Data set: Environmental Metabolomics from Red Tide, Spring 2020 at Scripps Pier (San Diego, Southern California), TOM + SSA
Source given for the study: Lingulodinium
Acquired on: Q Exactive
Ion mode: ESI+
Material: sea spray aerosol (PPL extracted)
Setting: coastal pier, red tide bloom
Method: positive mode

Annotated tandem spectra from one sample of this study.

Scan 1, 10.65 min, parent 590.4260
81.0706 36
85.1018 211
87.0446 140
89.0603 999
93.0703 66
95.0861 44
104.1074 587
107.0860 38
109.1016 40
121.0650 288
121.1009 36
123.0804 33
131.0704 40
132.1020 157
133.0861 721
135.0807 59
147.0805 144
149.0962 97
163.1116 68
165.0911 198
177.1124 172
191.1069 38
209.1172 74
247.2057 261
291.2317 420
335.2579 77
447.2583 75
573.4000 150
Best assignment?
Composition C31H60NO9+; not identified further. Likely class: Phenol ethers.
Fragment ions: 573.4000 C31H57O9+ loss of NH3; 291.2317 C19H31O2+; 247.2057 C17H27O+; 209.1172 C12H17O3+; 165.0911 C10H13O2+; 163.1116 C11H15O+; 147.0805 C10H11O+; 131.0704 C6H11O3+; 121.0650 C8H9O+; 109.1016 C8H13+; 95.0861 C7H11+; 93.0703 C7H9+; 87.0446 C4H7O2+; 85.1018 C6H13+

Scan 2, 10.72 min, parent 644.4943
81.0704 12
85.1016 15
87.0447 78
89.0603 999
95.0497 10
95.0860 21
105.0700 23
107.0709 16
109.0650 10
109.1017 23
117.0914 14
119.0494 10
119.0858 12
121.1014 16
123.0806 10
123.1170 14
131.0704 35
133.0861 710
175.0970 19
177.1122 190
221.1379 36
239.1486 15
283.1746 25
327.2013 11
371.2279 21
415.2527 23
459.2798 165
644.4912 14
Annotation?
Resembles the [M+NH4]+ spectrum of Polidocanol (CCCCCCCCCCCCOCCOCCOCCOCCOCCOCCOCCOCCOCCO, m/z 600.4681); the precursor differs by +C2H4O. So [M+NH4]+ of C32H66O11. The link is tentative.
Fragment ions: 644.4912 precursor; 459.2798 C20H43O11+; 371.2279 C16H35O9+; 327.2013 C14H31O8+; 239.1486 C10H23O6+; 177.1122 C8H17O4+; 175.0970 C8H15O4+; 131.0704 C6H11O3+; 117.0914 C6H13O2+; 107.0709 C4H11O3+; 89.0603 C4H9O2+; 87.0447 C4H7O2+; 85.1016 C6H13+

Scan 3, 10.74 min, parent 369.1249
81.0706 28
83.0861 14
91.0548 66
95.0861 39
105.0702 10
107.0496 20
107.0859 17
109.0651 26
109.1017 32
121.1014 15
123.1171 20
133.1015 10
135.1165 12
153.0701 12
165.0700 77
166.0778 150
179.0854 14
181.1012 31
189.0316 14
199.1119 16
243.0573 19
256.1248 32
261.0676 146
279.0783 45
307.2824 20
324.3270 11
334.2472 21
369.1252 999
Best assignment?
Likely formula C21H21O4P ([M+H]+, ion C21H22O4P+). Likely class: Organic phosphoric acids and derivatives.
Structure candidates for C21H21O4P [M+H]+, most likely first: Tris(4-methylphenyl) phosphate, Cc1ccc(OP(=O)(Oc2ccc(C)cc2)Oc2ccc(C)cc2)cc1 (20%); Tri-o-tolyl phosphate, Cc1ccccc1OP(=O)(Oc1ccccc1C)Oc1ccccc1C (16%); Tri-m-Tolyl Phosphate, Cc1cccc(OP(=O)(Oc2cccc(C)c2)Oc2cccc(C)c2)c1 (8%); something else (56%)
Fragment ions: 369.1252 precursor; 279.0783 C14H16O4P+ loss of C7H6; 261.0676 C14H14O3P+; 256.1248 C20H16+•; 199.1119 C14H15O+; 189.0316 C7H10O4P+; 181.1012 C14H13+; 179.0854 C14H11+; 166.0778 C13H10+•; 165.0700 C13H9+; 153.0701 C12H9+; 135.1165 C10H15+; 123.1171 C9H15+; 109.1017 C8H13+; 109.0651 C7H9O+; 107.0859 C8H11+; 107.0496 C7H7O+; 105.0702 C8H9+; 95.0861 C7H11+; 91.0548 C7H7+; 83.0861 C6H11+; 81.0706 C6H9+

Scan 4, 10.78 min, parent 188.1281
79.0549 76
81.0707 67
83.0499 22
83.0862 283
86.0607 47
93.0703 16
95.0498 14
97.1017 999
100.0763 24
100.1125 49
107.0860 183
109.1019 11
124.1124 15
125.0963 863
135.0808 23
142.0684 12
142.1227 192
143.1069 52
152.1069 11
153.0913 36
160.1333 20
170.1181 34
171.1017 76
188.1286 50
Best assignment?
Composition C9H18NO3+; not identified further.
Fragment ions: 188.1286 precursor; 171.1017 C9H15O3+ loss of NH3; 143.1069 C8H15O2+ loss of CH3NO; 142.1227 C8H16NO+ loss of CH2O2; 125.0963 C8H13O+ loss of CH5NO2; 107.0860 C8H11+ loss of CH7NO3; 100.1125 C6H14N+ loss of C3H4O3; 97.1017 C7H13+ loss of C2H5NO3; 86.0607 C4H8NO+; 83.0862 C6H11+; 81.0707 C6H9+; 79.0549 C6H7+

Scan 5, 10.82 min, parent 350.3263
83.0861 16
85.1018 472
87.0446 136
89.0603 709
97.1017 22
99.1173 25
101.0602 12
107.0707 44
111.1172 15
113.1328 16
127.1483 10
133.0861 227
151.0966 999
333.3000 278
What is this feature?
Likely formula C19H40O4 ([M+NH4]+, ion C19H44NO4+). Likely class: Organooxygen compounds.
Structure candidates for C19H40O4 [M+NH4]+, most likely first: 2-[2-(2-tridecoxyethoxy)ethoxy]ethanol, CCCCCCCCCCCCCOCCOCCOCCO (46%); 2-[2-[2-(11-methyldodecoxy)ethoxy]ethoxy]ethanol, CC(C)CCCCCCCCCCOCCOCCOCCO (5%); CCCCCCCCCCCCOCCCOCCOCCO (in silico) (3%); something else (46%)
Fragment ions: 333.3000 C19H41O4+ loss of NH3; 151.0966 C6H15O4+; 107.0707 C4H11O3+; 87.0446 C4H7O2+; 85.1018 C6H13+

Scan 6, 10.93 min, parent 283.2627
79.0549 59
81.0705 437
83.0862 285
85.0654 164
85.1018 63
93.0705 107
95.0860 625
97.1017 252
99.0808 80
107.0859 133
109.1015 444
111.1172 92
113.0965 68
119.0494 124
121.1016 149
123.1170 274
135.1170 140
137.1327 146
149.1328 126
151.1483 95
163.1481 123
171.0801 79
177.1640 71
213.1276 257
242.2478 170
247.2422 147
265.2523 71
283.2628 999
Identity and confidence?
Level 3: C18H34O2 | [M+H]+ | FA 18:1 or isomer. The chain is known only by its carbons and double bonds. Belongs to fatty acid.
Fragment ions: 283.2628 precursor; 265.2523 C18H33O+ loss of H2O; 247.2422 C18H31+ loss of 2 H2O; 151.1483 C11H19+; 149.1328 C11H17+; 137.1327 C10H17+; 135.1170 C10H15+; 123.1170 C9H15+; 113.0965 C7H13O+; 111.1172 C8H15+; 109.1015 C8H13+; 107.0859 C8H11+; 99.0808 C6H11O+; 97.1017 C7H13+; 95.0860 C7H11+; 93.0705 C7H9+; 85.1018 C6H13+; 85.0654 C5H9O+; 83.0862 C6H11+; 81.0705 C6H9+; 79.0549 C6H7+

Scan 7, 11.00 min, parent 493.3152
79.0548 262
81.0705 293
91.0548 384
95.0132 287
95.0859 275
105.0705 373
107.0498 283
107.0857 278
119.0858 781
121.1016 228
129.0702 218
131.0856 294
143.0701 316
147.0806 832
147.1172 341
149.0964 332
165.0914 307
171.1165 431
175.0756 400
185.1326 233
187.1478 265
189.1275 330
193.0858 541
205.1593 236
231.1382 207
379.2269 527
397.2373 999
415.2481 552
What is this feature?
Composition C28H45O7+; not identified further.
Fragment ions: 415.2481 C25H35O5+ loss of C3H10O2; 397.2373 C25H33O4+ loss of C3H12O3; 379.2269 C25H31O3+; 231.1382 C15H19O2+; 205.1593 C14H21O+; 193.0858 C11H13O3+; 189.1275 C13H17O+; 187.1478 C14H19+; 185.1326 C14H17+; 175.0756 C11H11O2+; 171.1165 C13H15+; 165.0914 C10H13O2+; 147.1172 C11H15+; 147.0806 C10H11O+; 143.0701 C7H11O3+; 131.0856 C10H11+; 129.0702 C10H9+; 119.0858 C9H11+; 107.0857 C8H11+; 107.0498 C7H7O+; 105.0705 C8H9+; 95.0859 C7H11+; 95.0132 C5H3O2+; 91.0548 C7H7+; 81.0705 C6H9+; 79.0548 C6H7+

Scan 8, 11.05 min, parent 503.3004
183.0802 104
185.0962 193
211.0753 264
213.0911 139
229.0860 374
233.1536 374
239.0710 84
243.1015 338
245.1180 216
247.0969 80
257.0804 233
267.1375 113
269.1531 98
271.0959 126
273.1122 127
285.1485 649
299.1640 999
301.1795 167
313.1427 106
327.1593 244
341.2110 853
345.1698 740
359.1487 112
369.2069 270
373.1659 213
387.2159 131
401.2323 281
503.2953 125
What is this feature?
Composition C29H43O7+; not identified further.
Fragment ions: 401.2323 C24H33O5+; 373.1659 C21H25O6+; 369.2069 C23H29O4+; 359.1487 C20H23O6+; 345.1698 C20H25O5+; 341.2110 C22H29O3+; 327.1593 C20H23O4+; 299.1640 C19H23O3+; 285.1485 C18H21O3+; 273.1122 C16H17O4+; 247.0969 C14H15O4+; 245.1180 C15H17O3+; 243.1015 C15H15O3+; 239.0710 C15H11O3+; 233.1536 C15H21O2+; 229.0860 C14H13O3+; 213.0911 C14H13O2+; 211.0753 C14H11O2+; 185.0962 C13H13O+; 183.0802 C13H11O+

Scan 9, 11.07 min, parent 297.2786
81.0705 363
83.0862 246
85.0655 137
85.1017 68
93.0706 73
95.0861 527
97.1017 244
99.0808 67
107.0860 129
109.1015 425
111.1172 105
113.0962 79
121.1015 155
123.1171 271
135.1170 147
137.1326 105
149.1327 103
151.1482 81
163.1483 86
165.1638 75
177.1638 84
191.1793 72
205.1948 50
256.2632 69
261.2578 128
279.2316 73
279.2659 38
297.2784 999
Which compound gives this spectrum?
Likely formula C19H36O2 ([M+H]+, ion C19H37O2+).
Fragment ions: 297.2784 precursor; 261.2578 C19H33+ loss of 2 H2O; 165.1638 C12H21+; 163.1483 C12H19+; 151.1482 C11H19+; 149.1327 C11H17+; 137.1326 C10H17+; 135.1170 C10H15+; 123.1171 C9H15+; 113.0962 C7H13O+; 111.1172 C8H15+; 109.1015 C8H13+; 107.0860 C8H11+; 99.0808 C6H11O+; 97.1017 C7H13+; 95.0861 C7H11+; 93.0706 C7H9+; 85.1017 C6H13+; 85.0655 C5H9O+; 83.0862 C6H11+; 81.0705 C6H9+

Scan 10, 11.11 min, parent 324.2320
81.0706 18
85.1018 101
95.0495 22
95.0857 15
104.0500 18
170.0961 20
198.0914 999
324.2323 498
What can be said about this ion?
Composition C22H30NO+; not identified further.
Fragment ions: 324.2323 precursor; 198.0914 C13H12NO+; 85.1018 C6H13+

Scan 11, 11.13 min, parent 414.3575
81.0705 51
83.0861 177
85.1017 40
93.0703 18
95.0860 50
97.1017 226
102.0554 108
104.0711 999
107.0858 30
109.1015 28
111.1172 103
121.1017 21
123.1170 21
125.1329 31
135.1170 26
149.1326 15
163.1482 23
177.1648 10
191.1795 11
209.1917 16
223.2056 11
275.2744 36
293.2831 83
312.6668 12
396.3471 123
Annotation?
Composition C24H48NO4+; not identified further. Likely class: Carboxylic acids and derivatives.
Fragment ions: 396.3471 C24H46NO3+ loss of H2O; 111.1172 C8H15+; 104.0711 C4H10NO2+; 102.0554 C4H8NO2+; 97.1017 C7H13+; 95.0860 C7H11+; 83.0861 C6H11+; 81.0705 C6H9+

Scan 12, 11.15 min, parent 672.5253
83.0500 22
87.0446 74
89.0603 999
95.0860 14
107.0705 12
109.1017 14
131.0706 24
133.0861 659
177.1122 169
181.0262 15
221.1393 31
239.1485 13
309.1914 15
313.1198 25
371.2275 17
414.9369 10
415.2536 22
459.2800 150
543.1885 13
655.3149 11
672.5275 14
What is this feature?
Likely formula C34H70O11 ([M+NH4]+, ion C34H74NO11+). Likely class: Organooxygen compounds.
Structure candidates for C34H70O11 [M+NH4]+, most likely first: CCCCCCCCCCCCCCOCCOCCOCCOCCOCCOCCOCCOCCOCCOCCO (28%); CCCCCCCCCCCCC(C)OCCOCCOCCOCCOCCOCCOCCOCCOCCOCCO (in silico) (5%); something else (67%)
Fragment ions: 672.5275 precursor; 459.2800 C20H43O11+; 177.1122 C8H17O4+; 89.0603 C4H9O2+; 87.0446 C4H7O2+

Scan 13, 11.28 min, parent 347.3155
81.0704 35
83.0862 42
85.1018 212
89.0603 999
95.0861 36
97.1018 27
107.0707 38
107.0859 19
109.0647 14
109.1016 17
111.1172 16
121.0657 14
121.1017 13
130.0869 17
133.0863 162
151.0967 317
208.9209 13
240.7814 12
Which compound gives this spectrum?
Composition C20H43O4+; not identified further. Likely class: Organooxygen compounds.
Fragment ions: 151.0967 C6H15O4+; 85.1018 C6H13+; 83.0862 C6H11+

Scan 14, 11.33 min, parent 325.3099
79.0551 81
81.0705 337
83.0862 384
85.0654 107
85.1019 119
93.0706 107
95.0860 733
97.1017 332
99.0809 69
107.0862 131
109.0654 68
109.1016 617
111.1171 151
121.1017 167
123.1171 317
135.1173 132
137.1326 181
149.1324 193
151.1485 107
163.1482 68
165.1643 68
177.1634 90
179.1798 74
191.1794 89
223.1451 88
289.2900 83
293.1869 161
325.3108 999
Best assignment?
Level 3: related to FA 20:2, with +CH4 (+16.0313 Da). That gives C21H40O2 ([M+H]+). The link is tentative.
Fragment ions: 325.3108 precursor; 289.2900 C21H37+ loss of 2 H2O; 179.1798 C13H23+; 177.1634 C13H21+; 165.1643 C12H21+; 163.1482 C12H19+; 151.1485 C11H19+; 149.1324 C11H17+; 137.1326 C10H17+; 135.1173 C10H15+; 123.1171 C9H15+; 111.1171 C8H15+; 109.1016 C8H13+; 109.0654 C7H9O+; 107.0862 C8H11+; 99.0809 C6H11O+; 97.1017 C7H13+; 95.0860 C7H11+; 93.0706 C7H9+; 85.1019 C6H13+; 85.0654 C5H9O+; 83.0862 C6H11+; 81.0705 C6H9+; 79.0551 C6H7+

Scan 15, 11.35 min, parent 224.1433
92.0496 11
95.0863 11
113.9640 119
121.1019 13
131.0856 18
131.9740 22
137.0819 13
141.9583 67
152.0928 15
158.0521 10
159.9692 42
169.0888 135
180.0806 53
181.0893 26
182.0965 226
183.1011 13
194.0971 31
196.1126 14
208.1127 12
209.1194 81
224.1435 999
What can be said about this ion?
Composition C16H18N+; not identified further.
Structure candidates for C16H17N [M+H]+, most likely first: N-(2-methylprop-1-enyl)-N-phenylaniline, CC(C)=CN(c1ccccc1)c1ccccc1 (10%); something else (90%)
Fragment ions: 224.1435 precursor; 209.1194 C15H15N+•; 208.1127 C15H14N+ loss of CH4; 196.1126 C14H14N+ loss of C2H4; 194.0971 C14H12N+ loss of C2H6; 182.0965 C13H12N+ loss of C3H6; 181.0893 C13H11N+•; 180.0806 C13H10N+ loss of C3H8; 169.0888 C12H11N+•; 131.0856 C10H11+ loss of C6H7N; 95.0863 C7H11+; 92.0496 C6H6N+

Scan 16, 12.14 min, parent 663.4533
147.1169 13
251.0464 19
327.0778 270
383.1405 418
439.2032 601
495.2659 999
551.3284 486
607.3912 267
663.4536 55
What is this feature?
No confident match or formula.

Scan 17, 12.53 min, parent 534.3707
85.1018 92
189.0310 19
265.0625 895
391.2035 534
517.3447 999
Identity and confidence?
Best ion formula, uncertain: C31H53NO4P+. Likely class: Organic phosphoric acids and derivatives.
Fragment ions: 517.3447 C31H50O4P+ loss of NH3; 391.2035 C22H32O4P+; 265.0625 C13H14O4P+; 85.1018 C6H13+
